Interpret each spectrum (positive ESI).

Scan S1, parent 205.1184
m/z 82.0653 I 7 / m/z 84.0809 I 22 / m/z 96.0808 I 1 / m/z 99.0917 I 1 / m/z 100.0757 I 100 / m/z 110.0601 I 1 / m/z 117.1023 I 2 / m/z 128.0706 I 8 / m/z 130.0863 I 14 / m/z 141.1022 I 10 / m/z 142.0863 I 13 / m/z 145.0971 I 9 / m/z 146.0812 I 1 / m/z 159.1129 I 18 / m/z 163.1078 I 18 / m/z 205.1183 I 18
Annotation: C8H17N2O4+; most likely C8H16N2O4 as [M+H]+. No structure assigned. Class: Carboxylic acids and derivatives. (p = 1.00). Retention 0.3 min.
Chance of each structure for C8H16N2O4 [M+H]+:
- N(6)-acetyl-N(6)-hydroxy-lysine, CC(=O)N(O)CCCCC(N)C(=O)O (0.34)
- none of these (0.66)
Assigned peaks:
- 205.1183 C8H17N2O4+ (precursor)
- 163.1078 C6H15N2O3+ (loss of C2H2O)
- 159.1129 C7H15N2O2+ (loss of CH2O2)
- 145.0971 C6H13N2O2+ (loss of C2H4O2)
- 142.0863 C7H12NO2+ (loss of CH5NO2)
- 141.1022 C7H13N2O+ (loss of CH2O2 + H2O)
- 130.0863 C6H12NO2+ (loss of C2H5NO2)
- 128.0706 C6H10NO2+ (loss of C2H7NO2)
- 100.0757 C5H10NO+ (loss of C3H7NO3)
- 84.0809 C5H10N+ (loss of C3H7NO4)
- 82.0653 C5H8N+ (loss of C3H9NO4)

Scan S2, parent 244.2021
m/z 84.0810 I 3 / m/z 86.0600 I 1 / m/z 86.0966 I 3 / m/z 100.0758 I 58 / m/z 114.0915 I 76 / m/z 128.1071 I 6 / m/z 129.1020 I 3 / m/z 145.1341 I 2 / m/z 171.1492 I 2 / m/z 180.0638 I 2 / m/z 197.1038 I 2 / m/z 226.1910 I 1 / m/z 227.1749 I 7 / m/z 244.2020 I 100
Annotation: Composition C12H26N3O2+; not identified further. Class: Carboxylic acids and derivatives. (p = 1.00). Retention 0.6 min.
Assigned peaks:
- 244.2020 C12H26N3O2+ (precursor)
- 227.1749 C12H23N2O2+ (loss of NH3)
- 128.1071 C7H14NO+ (loss of C5H12N2O)
- 114.0915 C6H12NO+ (loss of C6H14N2O)
- 100.0758 C5H10NO+ (loss of C7H16N2O)
- 86.0966 C5H12N+ (loss of C7H14N2O2)

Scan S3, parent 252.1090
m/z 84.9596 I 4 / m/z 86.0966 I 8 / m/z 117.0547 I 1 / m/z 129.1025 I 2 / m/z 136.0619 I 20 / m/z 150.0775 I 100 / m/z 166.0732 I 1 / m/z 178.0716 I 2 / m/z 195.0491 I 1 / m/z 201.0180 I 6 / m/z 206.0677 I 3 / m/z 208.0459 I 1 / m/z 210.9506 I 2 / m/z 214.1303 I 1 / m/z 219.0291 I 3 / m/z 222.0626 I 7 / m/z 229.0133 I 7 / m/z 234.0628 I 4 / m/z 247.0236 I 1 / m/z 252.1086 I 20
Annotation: C10H14N5O3+; most likely C10H13N5O3 as [M+H]+. No structure assigned. Class: Imidazopyrimidines. (p = 0.72). Retention 0.6 min.
Assigned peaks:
- 252.1086 C10H14N5O3+ (precursor)
- 222.0626 C8H8N5O3+ (loss of C2H6)
- 150.0775 C6H8N5+ (loss of C4H6O3)
- 136.0619 C5H6N5+ (loss of C5H8O3)

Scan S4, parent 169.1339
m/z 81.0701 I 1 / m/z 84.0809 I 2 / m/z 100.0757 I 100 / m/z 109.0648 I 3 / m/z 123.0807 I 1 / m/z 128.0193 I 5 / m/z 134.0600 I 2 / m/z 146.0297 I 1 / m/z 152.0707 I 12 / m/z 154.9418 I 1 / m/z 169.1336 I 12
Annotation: Composition C9H17N2O+; not identified further. (p = 0.99). Retention 0.4 min.
Assigned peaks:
- 169.1336 C9H17N2O+ (precursor)
- 100.0757 C5H10NO+ (loss of C4H7N)

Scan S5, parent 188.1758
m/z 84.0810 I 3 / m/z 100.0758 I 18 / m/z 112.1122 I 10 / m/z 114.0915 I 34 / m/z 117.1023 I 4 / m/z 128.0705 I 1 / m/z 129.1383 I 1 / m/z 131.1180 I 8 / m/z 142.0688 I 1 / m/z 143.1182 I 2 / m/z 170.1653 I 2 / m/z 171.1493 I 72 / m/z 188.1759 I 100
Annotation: Level 2: N8-Acetylspermidine | C9H21N3O | [M+H]+ | CC(O)=NCCCCNCCCN. (Carboximidic acids and derivatives). Retention 0.4 min.
Assigned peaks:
- 188.1759 C9H22N3O+ (precursor)
- 171.1493 C9H19N2O+ (loss of NH3)
- 170.1653 C9H20N3+ (loss of H2O)
- 143.1182 C7H15N2O+ (loss of C2H7N)
- 131.1180 C6H15N2O+ (loss of C3H7N)
- 129.1383 C7H17N2+ (loss of C2H5NO)
- 117.1023 C5H13N2O+ (loss of C4H9N)
- 114.0915 C6H12NO+ (loss of C3H10N2)
- 112.1122 C7H14N+ (loss of C2H8N2O)
- 100.0758 C5H10NO+ (loss of C4H12N2)

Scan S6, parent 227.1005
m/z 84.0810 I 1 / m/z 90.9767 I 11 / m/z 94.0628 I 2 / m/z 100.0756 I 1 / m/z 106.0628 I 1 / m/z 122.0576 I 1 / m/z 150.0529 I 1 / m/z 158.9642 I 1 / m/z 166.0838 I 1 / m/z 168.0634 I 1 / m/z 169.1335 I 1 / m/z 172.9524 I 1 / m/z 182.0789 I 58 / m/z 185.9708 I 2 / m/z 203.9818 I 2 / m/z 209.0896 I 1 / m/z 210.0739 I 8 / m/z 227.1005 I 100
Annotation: C8H16N2NaO4+; most likely C8H16N2O4 as [M+Na]+. No structure assigned. Class: Carboxylic acids and derivatives. (p = 0.96). Retention 0.3 min.
Chance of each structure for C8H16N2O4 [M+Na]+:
- N(6)-acetyl-N(6)-hydroxy-lysine, CC(=O)N(O)CCCCC(N)C(=O)O (0.40)
- 6-(acetyloxyamino)-2-aminohexanoic acid, CC(=O)ONCCCCC(N)C(=O)O (0.04)
- none of these (0.56)
Assigned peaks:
- 227.1005 C8H16N2NaO4+ (precursor)
- 210.0739 C8H13NNaO4+ (loss of NH3)
- 182.0789 C7H13NNaO3+ (loss of CH3NO)

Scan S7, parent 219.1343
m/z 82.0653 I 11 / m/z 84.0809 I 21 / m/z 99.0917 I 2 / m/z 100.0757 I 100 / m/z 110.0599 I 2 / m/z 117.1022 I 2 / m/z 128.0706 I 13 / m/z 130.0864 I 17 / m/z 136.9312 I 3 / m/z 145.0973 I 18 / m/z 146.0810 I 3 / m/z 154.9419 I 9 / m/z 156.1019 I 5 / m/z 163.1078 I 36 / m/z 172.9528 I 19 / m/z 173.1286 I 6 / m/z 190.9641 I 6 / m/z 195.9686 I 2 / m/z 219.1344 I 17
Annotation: C9H19N2O4+; most likely C9H18N2O4 as [M+H]+. No structure assigned. Class: Carboxylic acids and derivatives. (p = 0.99). Retention 0.6 min.
Chance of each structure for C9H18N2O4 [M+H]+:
- CCC(=O)N(O)CCCCC(N)C(=O)O (in silico) (0.16)
- none of these (0.84)
Assigned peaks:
- 219.1344 C9H19N2O4+ (precursor)
- 173.1286 C8H17N2O2+ (loss of CH2O2)
- 163.1078 C6H15N2O3+ (loss of C3H4O)
- 156.1019 C8H14NO2+ (loss of CH5NO2)
- 145.0973 C6H13N2O2+ (loss of C3H6O2)
- 130.0864 C6H12NO2+ (loss of C3H7NO2)
- 128.0706 C6H10NO2+ (loss of C3H9NO2)
- 100.0757 C5H10NO+ (loss of C4H9NO3)
- 84.0809 C5H10N+ (loss of C4H9NO4)
- 82.0653 C5H8N+ (loss of C4H11NO4)

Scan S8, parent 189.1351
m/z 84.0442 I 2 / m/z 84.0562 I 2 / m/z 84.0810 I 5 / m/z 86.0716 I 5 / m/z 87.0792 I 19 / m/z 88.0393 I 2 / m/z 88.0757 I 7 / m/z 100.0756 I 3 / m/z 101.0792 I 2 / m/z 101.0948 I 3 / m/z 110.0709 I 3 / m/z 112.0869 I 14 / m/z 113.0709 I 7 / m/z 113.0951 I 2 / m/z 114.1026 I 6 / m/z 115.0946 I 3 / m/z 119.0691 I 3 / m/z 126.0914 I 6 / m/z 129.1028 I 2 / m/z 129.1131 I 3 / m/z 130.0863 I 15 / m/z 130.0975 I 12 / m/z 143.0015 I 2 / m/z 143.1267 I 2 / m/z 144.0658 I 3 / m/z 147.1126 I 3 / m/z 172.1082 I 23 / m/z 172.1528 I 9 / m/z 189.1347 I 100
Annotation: C7H17N4O2+; most likely C7H16N4O2 as [M+H]+. No structure assigned. Class: Carboxylic acids and derivatives. (p = 0.85). Retention 0.6 min.
Assigned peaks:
- 189.1347 C7H17N4O2+ (precursor)
- 172.1082 C7H14N3O2+ (loss of NH3)
- 147.1126 C6H15N2O2+ (loss of CH2N2)
- 130.0975 C5H12N3O+ (loss of C2H5NO)
- 130.0863 C6H12NO2+ (loss of CH5N3)
- 129.1131 C5H13N4+ (loss of C2H4O2)
- 129.1028 C6H13N2O+ (loss of CH4N2O)
- 114.1026 C5H12N3+ (loss of C2H5NO2)
- 113.0709 C5H9N2O+ (loss of C2H8N2O)
- 112.0869 C5H10N3+ (loss of C2H7NO2)
- 110.0709 C5H8N3+ (loss of C2H9NO2)
- 100.0756 C5H10NO+ (loss of C2H7N3O)
- 88.0757 C4H10NO+ (loss of C3H7N3O)
- 88.0393 C3H6NO2+ (loss of C4H11N3)
- 86.0716 C3H8N3+ (loss of C4H9NO2)
- 84.0810 C5H10N+ (loss of C2H7N3O2)
- 84.0562 C3H6N3+ (loss of C4H11NO2)
- 84.0442 C4H6NO+ (loss of C3H11N3O)

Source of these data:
Species: Escherichia coli
Acquired on: Q Exactive
Preparation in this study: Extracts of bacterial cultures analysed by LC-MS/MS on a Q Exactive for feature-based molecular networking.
Strain: Nissle
Project: LC-MS viewer Example Data E. coli Nissel
